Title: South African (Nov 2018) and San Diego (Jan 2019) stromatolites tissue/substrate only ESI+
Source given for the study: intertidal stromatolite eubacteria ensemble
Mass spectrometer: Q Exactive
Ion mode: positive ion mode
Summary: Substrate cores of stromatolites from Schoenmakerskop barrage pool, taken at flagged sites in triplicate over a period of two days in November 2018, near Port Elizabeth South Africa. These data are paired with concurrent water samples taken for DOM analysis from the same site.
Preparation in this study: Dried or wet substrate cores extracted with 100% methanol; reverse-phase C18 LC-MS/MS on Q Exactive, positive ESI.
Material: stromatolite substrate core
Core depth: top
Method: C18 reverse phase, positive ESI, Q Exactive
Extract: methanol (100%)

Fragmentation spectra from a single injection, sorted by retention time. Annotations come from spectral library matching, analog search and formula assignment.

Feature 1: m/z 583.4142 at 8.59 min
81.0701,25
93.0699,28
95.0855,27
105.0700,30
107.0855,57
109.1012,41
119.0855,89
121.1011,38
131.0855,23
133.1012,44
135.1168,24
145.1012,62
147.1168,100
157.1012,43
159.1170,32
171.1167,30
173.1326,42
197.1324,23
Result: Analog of Astaxanthin (CC(C=CC=C(C)C=CC1C(C)C(=O)C(=O)CC1(C)C)=CC=CC=C(C)C=CC=C(C)C=CC1C(C)C(=O)C(=O)CC1(C)C); mass difference -13.9793, +H2 -O. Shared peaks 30, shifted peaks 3. So [M+H]+ of C40H54O3. Probably a carbonyl reduced to CH2; the site is not known. The scaffold is a hypothesis.
Peak formulas, by exact mass: m/z 197.1324 C15H17+; m/z 173.1326 C13H17+; m/z 171.1167 C13H15+; m/z 159.1170 C12H15+; m/z 157.1012 C12H13+; m/z 147.1168 C11H15+; m/z 145.1012 C11H13+; m/z 135.1168 C10H15+; m/z 133.1012 C10H13+; m/z 131.0855 C10H11+; m/z 121.1011 C9H13+; m/z 119.0855 C9H11+; m/z 109.1012 C8H13+; m/z 107.0855 C8H11+; m/z 105.0700 C8H9+; m/z 95.0855 C7H11+; m/z 93.0699 C7H9+; m/z 81.0701 C6H9+

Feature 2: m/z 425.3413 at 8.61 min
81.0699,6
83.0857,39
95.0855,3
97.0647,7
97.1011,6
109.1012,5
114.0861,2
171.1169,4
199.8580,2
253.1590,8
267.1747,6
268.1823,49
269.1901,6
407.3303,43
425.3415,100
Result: Ion formula C29H45O2+; adduct and structure open. Likely class: Steroids and steroid derivatives.
Peak formulas, by exact mass: m/z 425.3415 C29H45O2+ precursor; m/z 407.3303 C29H43O+ loss of H2O; m/z 269.1901 C19H25O+; m/z 268.1823 C19H24O+•; m/z 267.1747 C19H23O+; m/z 253.1590 C18H21O+; m/z 171.1169 C13H15+; m/z 109.1012 C8H13+; m/z 97.1011 C7H13+; m/z 97.0647 C6H9O+; m/z 95.0855 C7H11+; m/z 83.0857 C6H11+; m/z 81.0699 C6H9+

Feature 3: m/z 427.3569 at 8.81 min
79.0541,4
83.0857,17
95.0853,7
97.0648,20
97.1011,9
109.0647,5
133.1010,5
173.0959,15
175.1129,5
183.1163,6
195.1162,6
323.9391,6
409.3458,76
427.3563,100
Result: Ion formula C29H47O2+; adduct and structure open. Likely class: Steroids and steroid derivatives.
Peak formulas, by exact mass: m/z 427.3563 C29H47O2+ precursor; m/z 409.3458 C29H45O+ loss of H2O; m/z 195.1162 C15H15+; m/z 183.1163 C14H15+; m/z 173.0959 C12H13O+; m/z 133.1010 C10H13+; m/z 109.0647 C7H9O+; m/z 97.1011 C7H13+; m/z 97.0648 C6H9O+; m/z 95.0853 C7H11+; m/z 83.0857 C6H11+; m/z 79.0541 C6H7+

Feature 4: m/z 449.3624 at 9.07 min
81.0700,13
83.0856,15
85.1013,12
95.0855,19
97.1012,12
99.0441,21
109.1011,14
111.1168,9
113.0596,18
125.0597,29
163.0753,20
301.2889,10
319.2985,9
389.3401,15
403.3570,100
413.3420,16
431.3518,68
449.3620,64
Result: Ion formula C28H49O4+; adduct and structure open.
Peak formulas, by exact mass: m/z 449.3620 C28H49O4+ precursor; m/z 431.3518 C28H47O3+ loss of H2O; m/z 413.3420 C28H45O2+ loss of 2 H2O; m/z 403.3570 C27H47O2+ loss of CH2O2; m/z 389.3401 C26H45O2+ loss of C2H4O2; m/z 319.2985 C22H39O+; m/z 301.2889 C22H37+; m/z 163.0753 C10H11O2+; m/z 125.0597 C7H9O2+; m/z 113.0596 C6H9O2+; m/z 111.1168 C8H15+; m/z 109.1011 C8H13+; m/z 99.0441 C5H7O2+; m/z 97.1012 C7H13+; m/z 95.0855 C7H11+; m/z 85.1013 C6H13+; m/z 83.0856 C6H11+; m/z 81.0700 C6H9+

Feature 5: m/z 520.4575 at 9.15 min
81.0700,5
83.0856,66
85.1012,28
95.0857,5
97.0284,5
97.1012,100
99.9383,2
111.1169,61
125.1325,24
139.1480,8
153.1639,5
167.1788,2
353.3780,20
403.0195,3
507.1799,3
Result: C29H62NO6+; most likely C29H58O6 as [M+NH4]+. No structure assigned.
Peak formulas, by exact mass: m/z 353.3780 C24H49O+; m/z 153.1639 C11H21+; m/z 139.1480 C10H19+; m/z 125.1325 C9H17+; m/z 111.1169 C8H15+; m/z 97.1012 C7H13+; m/z 97.0284 C5H5O2+; m/z 95.0857 C7H11+; m/z 85.1012 C6H13+; m/z 83.0856 C6H11+; m/z 81.0700 C6H9+

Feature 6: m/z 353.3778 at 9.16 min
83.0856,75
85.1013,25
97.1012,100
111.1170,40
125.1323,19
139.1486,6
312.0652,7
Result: Ion formula C24H49O+; adduct and structure open. Likely class: Fatty Acyls.
Peak formulas, by exact mass: m/z 139.1486 C10H19+; m/z 125.1323 C9H17+; m/z 111.1170 C8H15+; m/z 97.1012 C7H13+; m/z 85.1013 C6H13+; m/z 83.0856 C6H11+

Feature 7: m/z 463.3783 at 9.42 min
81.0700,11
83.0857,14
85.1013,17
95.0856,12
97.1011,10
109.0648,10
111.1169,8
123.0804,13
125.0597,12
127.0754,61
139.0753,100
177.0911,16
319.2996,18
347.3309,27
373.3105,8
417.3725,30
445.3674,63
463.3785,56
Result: Ion formula C29H51O4+; adduct and structure open.
Peak formulas, by exact mass: m/z 463.3785 C29H51O4+ precursor; m/z 445.3674 C29H49O3+ loss of H2O; m/z 417.3725 C28H49O2+ loss of CH2O2; m/z 373.3105 C25H41O2+ loss of C4H10O2; m/z 347.3309 C24H43O+; m/z 319.2996 C22H39O+; m/z 177.0911 C11H13O2+; m/z 139.0753 C8H11O2+; m/z 127.0754 C7H11O2+; m/z 125.0597 C7H9O2+; m/z 123.0804 C8H11O+; m/z 111.1169 C8H15+; m/z 109.0648 C7H9O+; m/z 97.1011 C7H13+; m/z 95.0856 C7H11+; m/z 85.1013 C6H13+; m/z 83.0857 C6H11+; m/z 81.0700 C6H9+

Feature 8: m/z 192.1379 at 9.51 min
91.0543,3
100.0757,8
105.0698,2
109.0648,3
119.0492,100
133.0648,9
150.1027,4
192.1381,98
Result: Neutral formula C12H17NO ([M+H]+); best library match DEET, SMILES CCN(CC)C(=O)c1cccc(C)c1. Class: Benzenoids > Benzene and substituted derivatives.
Peak formulas, by exact mass: m/z 192.1381 C12H18NO+ precursor; m/z 133.0648 C9H9O+ loss of C3H9N; m/z 119.0492 C8H7O+ (piece *C(=O)c1cccc(C)c1); m/z 109.0648 C7H9O+ loss of C5H9N; m/z 105.0698 C8H9+ loss of C4H9NO; m/z 100.0757 C5H10NO+ (piece *C(=O)N(CC)CC); m/z 91.0543 C7H7+ (piece *c1cccc(C)c1)

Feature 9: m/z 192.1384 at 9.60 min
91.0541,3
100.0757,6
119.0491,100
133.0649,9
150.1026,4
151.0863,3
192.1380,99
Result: Ion formula C12H18NO+; adduct and structure open. Likely class: Benzene and substituted derivatives.
Peak formulas, by exact mass: m/z 192.1380 C12H18NO+ precursor; m/z 133.0649 C9H9O+ loss of C3H9N; m/z 119.0491 C8H7O+ loss of C4H11N; m/z 100.0757 C5H10NO+ loss of C7H8

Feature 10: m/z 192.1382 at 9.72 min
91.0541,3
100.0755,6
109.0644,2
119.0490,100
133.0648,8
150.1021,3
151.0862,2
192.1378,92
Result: Ion formula C12H18NO+; adduct and structure open. Likely class: Benzene and substituted derivatives.
Peak formulas, by exact mass: m/z 192.1378 C12H18NO+ precursor; m/z 133.0648 C9H9O+ loss of C3H9N; m/z 119.0490 C8H7O+ loss of C4H11N; m/z 100.0755 C5H10NO+ loss of C7H8

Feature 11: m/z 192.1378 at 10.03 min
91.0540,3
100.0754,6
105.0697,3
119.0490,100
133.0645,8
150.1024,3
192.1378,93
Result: Ion formula C12H18NO+; adduct and structure open. Likely class: Benzene and substituted derivatives.
Peak formulas, by exact mass: m/z 192.1378 C12H18NO+ precursor; m/z 133.0645 C9H9O+ loss of C3H9N; m/z 119.0490 C8H7O+ loss of C4H11N; m/z 100.0754 C5H10NO+ loss of C7H8

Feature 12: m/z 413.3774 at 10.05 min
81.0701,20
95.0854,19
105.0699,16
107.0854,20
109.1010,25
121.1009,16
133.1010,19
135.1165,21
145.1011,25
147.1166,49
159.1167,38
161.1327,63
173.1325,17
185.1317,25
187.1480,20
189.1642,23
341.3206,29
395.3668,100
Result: Ion formula C29H49O+; adduct and structure open. Likely class: Steroids and steroid derivatives.
Peak formulas, by exact mass: m/z 395.3668 C29H47+ loss of H2O; m/z 341.3206 C25H41+ loss of C4H8O; m/z 189.1642 C14H21+; m/z 187.1480 C14H19+; m/z 185.1317 C14H17+; m/z 173.1325 C13H17+; m/z 161.1327 C12H17+; m/z 159.1167 C12H15+; m/z 147.1166 C11H15+; m/z 145.1011 C11H13+; m/z 135.1165 C10H15+; m/z 133.1010 C10H13+; m/z 121.1009 C9H13+; m/z 109.1010 C8H13+; m/z 107.0854 C8H11+; m/z 105.0699 C8H9+; m/z 95.0854 C7H11+; m/z 81.0701 C6H9+
